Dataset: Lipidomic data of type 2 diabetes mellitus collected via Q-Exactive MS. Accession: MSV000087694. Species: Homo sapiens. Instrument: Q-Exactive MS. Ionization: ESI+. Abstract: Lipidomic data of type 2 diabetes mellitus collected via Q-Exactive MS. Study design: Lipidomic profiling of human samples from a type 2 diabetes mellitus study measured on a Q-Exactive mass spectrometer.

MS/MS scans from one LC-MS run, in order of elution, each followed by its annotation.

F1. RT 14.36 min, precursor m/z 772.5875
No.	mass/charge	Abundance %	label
1	184.073	100	C5H15NO4P+
2	86.097	17	C5H12N+
3	772.584	10	C43H83NO8P+ (precursor)
4	125.000	10	C2H6O4P+
Annotation: The ion is C43H83NO8P+. Likely class: Glycerophospholipids. (p = 0.99)

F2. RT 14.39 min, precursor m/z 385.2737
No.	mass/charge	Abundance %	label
1	385.273	100	C25H37O3+ (precursor)
2	91.055	47	C7H7+
3	79.055	43	C6H7+
4	67.055	43	C5H7+
5	93.070	37	C7H9+
6	81.071	32	C6H9+
7	105.070	23	C8H9+
8	95.086	22	C7H11+
9	119.086	18	C9H11+
10	107.086	16	C8H11+
11	117.070	15	C9H9+
12	131.086	12	C10H11+
13	92.023	11
14	145.101	11	C11H13+
15	133.101	10	C10H13+
16	57.034	8	C3H5O+
17	121.101	7	C9H13+
18	103.076	7	C5H11O2+
Annotation: The ion is C25H37O3+. (p = 0.99)

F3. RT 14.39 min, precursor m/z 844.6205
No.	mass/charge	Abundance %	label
1	184.073	100	C5H15NO4P+
2	86.097	18	C5H12N+
3	125.000	10	C2H6O4P+
4	844.621	7	C50H87NO7P+ (precursor)
Annotation: [M+H]+ of PC O-42:8, C50H86NO7P (rule-based lipid annotation).

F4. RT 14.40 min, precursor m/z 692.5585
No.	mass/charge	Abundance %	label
1	184.073	100	C5H15NO4P+
2	86.097	17	C5H12N+
3	692.557	12	C38H79NO7P+ (precursor)
4	125.000	8	C2H6O4P+
Annotation: Level 3: PC O-30:0 | C38H78NO7P | [M+H]+. Only the total of carbons and double bonds is known.

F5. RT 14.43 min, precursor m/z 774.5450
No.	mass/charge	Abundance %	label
1	184.073	100	C5H15NO4P+
2	385.273	19	C18H42O6P+
3	86.097	17	C5H12N+
4	185.077	14
5	125.000	10	C2H6O4P+
6	390.276	9
7	67.055	5	C5H7+
8	91.055	5	C7H7+
9	520.340	5	C26H51NO7P+
10	93.070	4	C7H9+
11	81.070	4	C6H9+
Annotation: The ion is C45H77NO7P+. Likely class: Glycerophospholipids. (p = 0.99)

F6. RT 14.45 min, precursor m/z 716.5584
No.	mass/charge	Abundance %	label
1	184.073	100	C5H15NO4P+
2	86.097	17	C5H12N+
3	575.503	17	C37H67O4+
4	716.558	9	C40H79NO7P+ (precursor)
5	125.000	8	C2H6O4P+
6	81.071	5	C6H9+
7	95.086	4	C7H11+
Annotation: Level 3: PC O-32:2 | C40H78NO7P | [M+H]+.

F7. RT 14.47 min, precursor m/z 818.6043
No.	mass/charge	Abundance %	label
1	184.073	100	C5H15NO4P+
2	86.097	20	C5H12N+
3	125.000	10	C2H6O4P+
4	818.604	9	C48H85NO7P+ (precursor)
Annotation: Lipid: PC O-40:7 (C48H84NO7P, [M+H]+).

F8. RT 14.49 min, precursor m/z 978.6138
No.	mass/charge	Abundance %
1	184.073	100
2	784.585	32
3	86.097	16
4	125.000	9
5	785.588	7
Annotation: No annotation.

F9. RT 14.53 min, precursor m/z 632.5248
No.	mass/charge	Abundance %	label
1	337.273	100
2	335.258	90
3	81.070	81	C6H9+
4	67.055	71	C5H7+
5	95.086	67	C7H11+
6	93.070	41	C7H9+
7	597.489	39	C39H65O4+
8	109.102	33	C8H13+
9	69.071	33	C5H9+
10	79.055	29	C6H7+
11	107.086	28	C8H11+
12	615.497	27
13	121.101	26	C9H13+
14	135.117	17	C10H15+
15	123.117	16	C9H15+
16	261.221	16
17	105.070	15	C8H9+
18	133.101	15	C10H13+
Annotation: [M+NH4]+ of DG 18:2_18:3, C39H66O5 (rule-based lipid annotation).

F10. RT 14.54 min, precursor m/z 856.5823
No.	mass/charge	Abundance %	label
1	146.982	100	C2H5NaO4P+
2	856.581	93	C48H84NNaO8P+ (precursor)
3	86.097	77	C5H12N+
4	184.073	77
5	673.517	43
6	797.508	26
7	91.055	11	C7H7+
8	71.074	11
9	95.086	11	C7H11+
10	81.071	9	C6H9+
11	125.000	9
12	71.086	8	C5H11+
13	67.055	8	C5H7+
14	674.518	8
15	79.055	7	C6H7+
16	93.070	7	C7H9+
17	105.070	6	C8H9+
18	92.022	6
Annotation: C48H84NNaO8P+; most likely C48H84NO8P as [M+Na]+. No structure assigned. Likely class: Glycerophospholipids. (p = 0.91)

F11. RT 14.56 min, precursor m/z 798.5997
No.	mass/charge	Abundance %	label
1	184.073	100	C5H15NO4P+
2	86.097	20	C5H12N+
3	125.000	10	C2H6O4P+
4	185.077	8
5	798.602	8	C45H85NO8P+ (precursor)
6	186.078	5
Annotation: The ion is C45H85NO8P+. Likely class: Glycerophospholipids. (p = 0.99)

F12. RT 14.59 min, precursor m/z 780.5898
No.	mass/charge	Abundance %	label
1	184.073	100	C5H15NO4P+
2	86.097	19	C5H12N+
3	780.589	11	C45H83NO7P+ (precursor)
4	125.000	10	C2H6O4P+
Annotation: The ion is C45H83NO7P+. Likely class: Glycerophospholipids. (p = 0.99)

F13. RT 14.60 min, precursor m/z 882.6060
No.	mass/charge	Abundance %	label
1	605.550	100
2	95.086	20	C7H11+
3	81.071	15	C6H9+
4	184.073	14
5	606.553	13
6	71.086	12	C5H11+
7	83.086	12	C6H11+
8	69.071	12	C5H9+
9	97.102	11	C7H13+
10	67.055	10	C5H7+
11	109.101	10	C8H13+
12	85.102	9	C6H13+
13	121.101	5	C9H13+
14	111.117	5	C8H15+
15	135.117	5	C10H15+
16	265.252	4	C18H33O+
17	123.117	4	C9H15+
Annotation: [M+NH4]+ of PI 36:1, C45H85O13P (rule-based lipid annotation).

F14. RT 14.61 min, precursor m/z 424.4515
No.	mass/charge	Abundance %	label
1	424.451	100	C28H58NO+ (precursor)
2	172.169	15	C10H22NO+
3	338.379	8	C23H48N+
4	71.086	6	C5H11+
5	57.071	3	C4H9+
6	88.076	3	C4H10NO+
7	89.060	3
8	371.224	1
9	316.918	1
10	69.070	1	C5H9+
11	85.102	1	C6H13+
Annotation: The ion is C28H58NO+. (p = 0.98).
Possible structures for C28H57NO [M+H]+ (probability): N-octadecyldecanamide, CCCCCCCCCCCCCCCCCCNC(=O)CCCCCCCCC: 38%; something else: 62%

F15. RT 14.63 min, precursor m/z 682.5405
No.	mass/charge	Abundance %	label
1	337.273	100
2	81.070	40	C6H9+
3	95.086	36	C7H11+
4	67.055	36	C5H7+
5	93.070	21	C7H9+
6	91.055	20	C7H7+
7	69.071	18	C5H9+
8	79.055	18	C6H7+
9	385.273	14
10	105.070	13	C8H9+
11	119.086	13	C9H11+
12	109.102	12	C8H13+
13	83.086	11	C6H11+
14	107.086	11	C8H11+
15	121.101	11	C9H13+
16	131.086	11	C10H11+
17	133.101	11	C10H13+
18	311.237	8	C22H31O+
Annotation: Lipid: DG 18:2_22:6 (C43H68O5, [M+NH4]+). Double-bond positions are not determined.

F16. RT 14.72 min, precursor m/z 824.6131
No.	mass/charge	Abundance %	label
1	198.089	100	C6H17NO4P+
2	139.015	27	C3H8O4P+
3	86.097	25	C5H12N+
4	824.614	13	C47H87NO8P+ (precursor)
5	184.073	12	C5H15NO4P+
6	60.082	7	C3H10N+
Annotation: C47H87NO8P+; most likely C47H86NO8P as [M+H]+. No structure assigned. Likely class: Glycerophospholipids. (p = 0.94)

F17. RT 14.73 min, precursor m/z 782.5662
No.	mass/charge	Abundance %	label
1	184.073	100
2	146.982	35	C2H5NaO4P+
3	86.097	32	C5H12N+
4	782.568	32	C42H82NNaO8P+ (precursor)
5	125.000	9
6	723.493	6
7	599.499	6
8	185.077	6
9	95.086	4	C7H11+
Annotation: The ion is C42H82NNaO8P+. Likely class: Glycerophospholipids. (p = 0.95)

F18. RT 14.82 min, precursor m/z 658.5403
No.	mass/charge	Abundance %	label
1	337.273	100
2	81.070	38	C6H9+
3	95.086	32	C7H11+
4	67.055	32	C5H7+
5	69.071	18	C5H9+
6	91.055	18	C7H7+
7	93.070	17	C7H9+
8	119.086	16	C9H11+
9	287.236	16
10	105.070	16	C8H9+
11	79.055	14	C6H7+
12	361.273	14
13	133.101	14	C10H13+
14	269.226	14
15	109.101	13	C8H13+
16	203.179	13	C15H23+
17	107.086	12	C8H11+
18	121.101	12	C9H13+
Annotation: Level 3: DG 18:2_20:4 | C41H68O5 | [M+NH4]+.

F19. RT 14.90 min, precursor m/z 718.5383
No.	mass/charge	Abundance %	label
1	577.519	100
2	95.086	26	C7H11+
3	81.070	19	C6H9+
4	578.522	17
5	71.086	16	C5H11+
6	83.086	16	C6H11+
7	69.071	16	C5H9+
8	109.101	13	C8H13+
9	67.055	13	C5H7+
10	57.071	13	C4H9+
11	85.102	11	C6H13+
12	97.102	10	C7H13+
13	121.101	7	C9H13+
14	135.117	6	C10H15+
15	123.117	5	C9H15+
16	308.295	5	C20H38NO+
17	265.252	5
18	93.070	5	C7H9+
Annotation: Level 3: PE 34:1 | C39H76NO8P | [M+H]+.

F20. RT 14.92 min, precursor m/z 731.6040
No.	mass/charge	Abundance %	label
1	184.073	100	C5H15NO4P+
2	69.045	30	C3H5N2+
3	86.097	15	C5H12N+
4	125.000	8	C2H6O4P+
5	731.608	4	C41H84N2O6P+ (precursor)
Annotation: SM 36:1;O2, C41H83N2O6P, [M+H]+; sphingomyelin by its class-specific fragments. Only the total of carbons and double bonds is known.

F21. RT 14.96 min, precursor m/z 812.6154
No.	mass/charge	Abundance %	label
1	184.073	100	C5H15NO4P+
2	86.097	18	C5H12N+
3	125.000	10	C2H6O4P+
4	812.616	9	C46H87NO8P+ (precursor)
Annotation: PC 38:3, C46H86NO8P, [M+H]+; phosphatidylcholine by its class-specific fragments.

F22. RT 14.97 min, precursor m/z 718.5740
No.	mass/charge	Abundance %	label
1	184.073	100	C5H15NO4P+
2	86.097	17	C5H12N+
3	718.574	11	C40H81NO7P+ (precursor)
4	125.000	9	C2H6O4P+
Annotation: Lipid: PC O-32:1 (C40H80NO7P, [M+H]+). Only the total of carbons and double bonds is known.

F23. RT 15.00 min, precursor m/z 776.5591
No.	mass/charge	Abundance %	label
1	184.073	100	C5H15NO4P+
2	385.273	21	C18H42O6P+
3	86.097	18	C5H12N+
4	185.077	17
5	125.000	11	C2H6O4P+
6	392.292	9
7	91.055	6	C7H7+
8	93.070	5	C7H9+
9	67.055	5	C5H7+
10	79.055	5	C6H7+
11	81.070	4	C6H9+
Annotation: The ion is C45H79NO7P+. Likely class: Glycerophospholipids. (p = 0.98)

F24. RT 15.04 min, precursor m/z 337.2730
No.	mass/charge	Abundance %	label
1	337.273	100	C21H37O3+ (precursor)
2	81.070	33	C6H9+
3	67.055	32	C5H7+
4	95.086	30	C7H11+
5	69.071	22	C5H9+
6	83.086	15	C6H11+
7	109.101	14	C8H13+
8	93.070	10	C7H9+
9	57.034	8	C3H5O+
10	79.055	8	C6H7+
11	97.102	7	C7H13+
12	55.055	7	C4H7+
13	92.022	7
14	107.086	6	C8H11+
15	121.101	5	C9H13+
16	123.117	5	C9H15+
17	133.101	4	C10H13+
18	263.237	4	C18H31O+
Annotation: [M+H-H2O]+ of MG 18:2, C21H38O4. (p = 0.91)

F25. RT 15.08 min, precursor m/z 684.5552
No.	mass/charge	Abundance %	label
1	337.273	100
2	81.070	34	C6H9+
3	95.086	31	C7H11+
4	67.055	31	C5H7+
5	69.071	17	C5H9+
6	93.070	16	C7H9+
7	109.101	14	C8H13+
8	79.055	12	C6H7+
9	91.054	12	C7H7+
10	83.086	11	C6H11+
11	313.252	11
12	338.276	10
13	121.101	10	C9H13+
14	387.288	9
15	105.070	8	C8H9+
16	123.117	8	C9H15+
17	133.101	8	C10H13+
18	131.086	8	C10H11+
Annotation: [M+NH4]+ of DG 18:2_22:5, C43H70O5 (rule-based lipid annotation). Double-bond positions are not determined.

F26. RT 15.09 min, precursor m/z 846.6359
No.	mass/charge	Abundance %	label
1	184.073	100	C5H15NO4P+
2	86.097	19	C5H12N+
3	125.000	10	C2H6O4P+
4	846.636	9	C50H89NO7P+ (precursor)
Annotation: Level 3: PC O-42:7 | C50H88NO7P | [M+H]+. Only the total of carbons and double bonds is known.

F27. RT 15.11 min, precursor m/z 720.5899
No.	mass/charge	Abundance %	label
1	184.073	100	C5H15NO4P+
2	86.097	15	C5H12N+
3	720.589	11	C40H83NO7P+ (precursor)
4	125.000	8	C2H6O4P+
Annotation: [M+H]+ of PC O-32:0, C40H82NO7P (rule-based lipid annotation).

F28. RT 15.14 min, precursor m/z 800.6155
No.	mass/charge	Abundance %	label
1	184.073	100	C5H15NO4P+
2	86.097	19	C5H12N+
3	125.000	11	C2H6O4P+
4	800.617	9	C45H87NO8P+ (precursor)
5	185.077	5
Annotation: The ion is C45H87NO8P+. Likely class: Glycerophospholipids. (p = 1.00)

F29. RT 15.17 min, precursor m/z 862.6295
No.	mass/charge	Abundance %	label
1	184.073	100	C5H15NO4P+
2	86.097	22	C5H12N+
3	862.630	11	C50H89NO8P+ (precursor)
4	125.000	11	C2H6O4P+
5	146.982	5
Annotation: C50H89NO8P+; most likely C50H88NO8P as [M+H]+. No structure assigned. Likely class: Glycerophospholipids. (p = 0.93)
